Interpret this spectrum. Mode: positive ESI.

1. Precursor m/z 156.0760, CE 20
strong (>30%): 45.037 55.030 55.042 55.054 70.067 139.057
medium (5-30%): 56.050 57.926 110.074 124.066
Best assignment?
Peaks explained: 55.054 C4H7+, 55.030 C2H3N2+. The ion is C6H10N3O2+. Retention time: 1.7 min.
Possible structures for C6H9N3O2 [M+H]+ (probability): histidine, NC(Cc1c[nH]cn1)C(=O)O, p=0.11 | 4-(2H-triazol-4-yl)butanoic acid, O=C(O)CCCc1cn[nH]n1, p=0.03 | other, p=0.86

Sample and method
Source: Homo sapiens
Acquired on: Bruker TIMS tof MS
Preparation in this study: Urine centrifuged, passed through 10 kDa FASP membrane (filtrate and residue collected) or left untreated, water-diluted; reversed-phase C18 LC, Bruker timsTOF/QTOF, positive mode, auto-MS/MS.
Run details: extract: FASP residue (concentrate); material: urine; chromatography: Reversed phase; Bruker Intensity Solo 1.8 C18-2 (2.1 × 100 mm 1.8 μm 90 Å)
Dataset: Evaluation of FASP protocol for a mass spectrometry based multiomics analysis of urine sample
